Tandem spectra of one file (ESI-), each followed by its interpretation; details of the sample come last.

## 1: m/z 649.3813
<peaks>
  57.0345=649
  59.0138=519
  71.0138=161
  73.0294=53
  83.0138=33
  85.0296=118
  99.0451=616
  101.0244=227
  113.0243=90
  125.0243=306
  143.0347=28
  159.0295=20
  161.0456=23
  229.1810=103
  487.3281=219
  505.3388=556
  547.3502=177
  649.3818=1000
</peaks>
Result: C32H57O13-; most likely C32H58O13 as [M-H]-. No structure assigned. Likely class: Saccharolipids. Energy setting: 27.5.

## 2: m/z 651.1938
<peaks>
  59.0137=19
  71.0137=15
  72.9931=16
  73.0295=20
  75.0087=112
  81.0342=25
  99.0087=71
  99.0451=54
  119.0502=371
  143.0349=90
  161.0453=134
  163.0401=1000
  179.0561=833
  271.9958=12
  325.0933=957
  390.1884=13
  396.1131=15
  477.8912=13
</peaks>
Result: Composition C30H35O16-; not identified further. Energy setting: 27.5.

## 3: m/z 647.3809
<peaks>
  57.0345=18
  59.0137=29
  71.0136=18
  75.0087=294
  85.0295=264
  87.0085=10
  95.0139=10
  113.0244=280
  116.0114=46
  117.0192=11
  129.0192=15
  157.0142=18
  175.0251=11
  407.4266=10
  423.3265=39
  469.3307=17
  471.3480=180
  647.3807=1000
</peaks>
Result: Olean-12-en-28-oic acid, 3-(beta-D-glucopyranuronosyloxy)-23-hydroxy-, (3beta,5xi,9xi,18xi)-, C36H56O10, [M-H]-, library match (level 2). SMILES CC1(C)CCC2(C(=O)O)CCC3(C)C(=CCC4C5(C)CCC(OC6OC(C(=O)O)C(O)C(O)C6O)C(C)(CO)C5CCC43C)C2C1 Regioisomers cannot be ruled out by MS2. Class: Lipids and lipid-like molecules / Prenol lipids. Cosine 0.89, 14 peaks. Energy setting: 27.5.

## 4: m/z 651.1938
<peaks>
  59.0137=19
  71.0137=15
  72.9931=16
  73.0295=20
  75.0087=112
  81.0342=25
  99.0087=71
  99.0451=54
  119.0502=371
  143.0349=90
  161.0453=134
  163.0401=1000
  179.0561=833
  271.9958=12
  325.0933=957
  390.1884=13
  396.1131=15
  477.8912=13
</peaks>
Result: Composition C30H35O16-; not identified further. Energy setting: 27.5.

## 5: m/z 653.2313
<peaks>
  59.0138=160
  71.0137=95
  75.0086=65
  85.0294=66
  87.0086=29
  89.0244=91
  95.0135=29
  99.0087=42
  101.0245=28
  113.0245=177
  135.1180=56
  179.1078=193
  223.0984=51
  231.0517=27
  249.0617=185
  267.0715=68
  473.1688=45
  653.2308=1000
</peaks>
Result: C27H41O18-; most likely C27H42O18 as [M-H]-. No structure assigned. Energy setting: 27.5.

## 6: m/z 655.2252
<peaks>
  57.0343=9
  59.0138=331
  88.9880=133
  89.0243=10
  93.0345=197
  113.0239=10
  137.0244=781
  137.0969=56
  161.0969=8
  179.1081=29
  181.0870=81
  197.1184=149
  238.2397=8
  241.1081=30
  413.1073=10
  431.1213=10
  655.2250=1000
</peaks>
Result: C30H39O16-; most likely C30H40O16 as [M-H]-. No structure assigned. Energy setting: 27.5.

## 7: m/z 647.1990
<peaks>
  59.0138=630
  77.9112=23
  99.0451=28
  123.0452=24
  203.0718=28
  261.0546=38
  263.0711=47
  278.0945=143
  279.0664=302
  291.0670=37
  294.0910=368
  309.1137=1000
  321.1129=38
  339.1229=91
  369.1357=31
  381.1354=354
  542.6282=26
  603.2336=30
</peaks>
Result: Composition C31H35O15-; not identified further. Energy setting: 27.5.

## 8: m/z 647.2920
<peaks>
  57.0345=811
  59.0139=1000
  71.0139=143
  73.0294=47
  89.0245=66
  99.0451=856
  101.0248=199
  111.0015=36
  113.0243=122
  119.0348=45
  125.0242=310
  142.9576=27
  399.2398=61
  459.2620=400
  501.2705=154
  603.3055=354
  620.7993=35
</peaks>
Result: Composition C30H47O15-; not identified further. Energy setting: 27.5.

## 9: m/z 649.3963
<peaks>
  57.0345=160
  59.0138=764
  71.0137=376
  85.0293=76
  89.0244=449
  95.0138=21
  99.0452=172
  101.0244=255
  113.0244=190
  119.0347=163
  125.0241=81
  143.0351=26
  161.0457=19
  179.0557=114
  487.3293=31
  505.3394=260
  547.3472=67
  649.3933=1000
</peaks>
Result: C36H57O10-; most likely C36H58O10 as [M-H]-. No structure assigned. Energy setting: 27.5.

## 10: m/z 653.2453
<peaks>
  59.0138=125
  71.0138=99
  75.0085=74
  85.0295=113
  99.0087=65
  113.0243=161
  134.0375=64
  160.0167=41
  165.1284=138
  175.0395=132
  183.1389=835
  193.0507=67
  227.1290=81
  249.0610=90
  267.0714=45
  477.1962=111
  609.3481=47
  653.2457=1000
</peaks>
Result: C31H41O15-; most likely C31H42O15 as [M-H]-. No structure assigned. Energy setting: 27.5.

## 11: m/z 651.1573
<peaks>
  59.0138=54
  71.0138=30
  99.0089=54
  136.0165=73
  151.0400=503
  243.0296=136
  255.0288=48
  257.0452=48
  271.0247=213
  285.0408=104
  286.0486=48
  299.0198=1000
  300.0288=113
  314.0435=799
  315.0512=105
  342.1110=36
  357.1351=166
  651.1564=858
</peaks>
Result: C29H31O17-; most likely C29H32O17 as [M-H]-. No structure assigned. Energy setting: 27.5.
Chance of each structure for C29H32O17 [M-H]-: 0.11 COc1cc(-c2oc3cc(O)cc(O)c3c(=O)c2OC2OC(COC(C)=O)C(O)C(O)C2OC2OCC(O)(CO)C2O)ccc1O (in silico); 0.07 COc1cc(-c2oc3cc(O)cc(O)c3c(=O)c2OC2OC(COC3OCC(O)C(O)C3OC(C)=O)C(O)C(O)C2O)ccc1O; 0.82 not listed

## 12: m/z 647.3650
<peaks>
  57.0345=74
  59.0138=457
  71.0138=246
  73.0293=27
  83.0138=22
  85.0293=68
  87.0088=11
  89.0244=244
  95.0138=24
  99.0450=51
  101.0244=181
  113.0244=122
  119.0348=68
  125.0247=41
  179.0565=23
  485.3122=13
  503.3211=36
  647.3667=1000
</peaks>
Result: C32H55O13-; most likely C32H56O13 as [M-H]-. No structure assigned. Likely class: Prenol lipids. Energy setting: 27.5.

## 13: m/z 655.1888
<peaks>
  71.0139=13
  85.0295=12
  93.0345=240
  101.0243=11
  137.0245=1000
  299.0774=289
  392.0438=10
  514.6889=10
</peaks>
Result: Ion formula probably C29H35O17-. Energy setting: 27.5.

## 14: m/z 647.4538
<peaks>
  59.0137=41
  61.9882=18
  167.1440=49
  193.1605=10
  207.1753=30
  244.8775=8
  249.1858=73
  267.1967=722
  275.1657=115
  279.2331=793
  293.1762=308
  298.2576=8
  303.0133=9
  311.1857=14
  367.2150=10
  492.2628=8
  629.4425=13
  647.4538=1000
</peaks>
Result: Level 4: C38H64O8 | [M-H]-. Energy setting: 27.5.

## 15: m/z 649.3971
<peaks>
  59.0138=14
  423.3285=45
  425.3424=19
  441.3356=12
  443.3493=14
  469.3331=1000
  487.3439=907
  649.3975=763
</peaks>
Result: C36H57O10-; most likely C36H58O10 as [M-H]-. No structure assigned. Likely class: Prenol lipids. Energy setting: 27.5.
Chance of each structure for C36H58O10 [M-H]-: 0.13 Pedunculoside, CC1CCC2(C(=O)OC3OC(CO)C(O)C(O)C3O)CCC3(C)C(=CCC4C5(C)CCC(O)C(C)(CO)C5CCC43C)C2C1(C)O; 0.06 Rosamultin, CC1CCC2(C(=O)OC3OC(CO)C(O)C(O)C3O)CCC3(C)C(=CCC4C5(C)CC(O)C(O)C(C)(C)C5CCC43C)C2C1(C)O; 0.81 not listed

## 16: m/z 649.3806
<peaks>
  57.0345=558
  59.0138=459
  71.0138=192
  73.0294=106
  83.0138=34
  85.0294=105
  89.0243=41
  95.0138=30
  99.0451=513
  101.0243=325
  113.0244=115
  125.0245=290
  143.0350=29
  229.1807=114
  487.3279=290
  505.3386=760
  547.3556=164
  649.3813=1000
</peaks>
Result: C32H57O13-; most likely C32H58O13 as [M-H]-. No structure assigned. Likely class: Saccharolipids. Energy setting: 27.5.

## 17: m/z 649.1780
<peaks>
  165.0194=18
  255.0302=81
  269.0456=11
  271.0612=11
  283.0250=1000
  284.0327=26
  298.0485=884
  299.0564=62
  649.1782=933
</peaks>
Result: C30H33O16-; most likely C30H34O16 as [M-H]-. No structure assigned. Likely class: Flavonoids. Energy setting: 27.5.
Chance of each structure for C30H34O16 [M-H]-: 0.12 COc1cc(O)c2c(=O)c(OC3OC(COC(C)=O)C(O)C(O)C3OC3OC(C)C(O)C(O)C3O)c(-c3ccc(O)cc3)oc2c1 (in silico); 0.88 not listed

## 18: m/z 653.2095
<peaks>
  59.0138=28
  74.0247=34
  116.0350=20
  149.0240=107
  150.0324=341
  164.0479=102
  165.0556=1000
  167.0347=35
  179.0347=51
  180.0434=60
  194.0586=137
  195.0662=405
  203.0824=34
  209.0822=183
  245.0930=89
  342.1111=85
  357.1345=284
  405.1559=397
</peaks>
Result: C30H37O16-; most likely C30H38O16 as [M-H]-. No structure assigned. Energy setting: 27.5.

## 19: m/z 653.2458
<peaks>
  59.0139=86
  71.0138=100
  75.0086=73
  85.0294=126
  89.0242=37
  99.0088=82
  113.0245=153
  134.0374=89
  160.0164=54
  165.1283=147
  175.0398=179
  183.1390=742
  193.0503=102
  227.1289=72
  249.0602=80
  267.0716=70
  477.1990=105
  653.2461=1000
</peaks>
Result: C31H41O15-; most likely C31H42O15 as [M-H]-. No structure assigned. Energy setting: 27.5.

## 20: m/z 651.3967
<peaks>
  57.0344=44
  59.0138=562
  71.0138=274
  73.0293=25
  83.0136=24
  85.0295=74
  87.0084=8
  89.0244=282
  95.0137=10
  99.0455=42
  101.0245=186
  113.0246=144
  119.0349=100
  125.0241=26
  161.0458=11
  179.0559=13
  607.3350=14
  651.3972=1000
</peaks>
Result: C32H59O13-; most likely C32H60O13 as [M-H]-. No structure assigned. Energy setting: 27.5.

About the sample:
Study organism: Astragalus membranaceus
Acquired on: Q Exactive
Title: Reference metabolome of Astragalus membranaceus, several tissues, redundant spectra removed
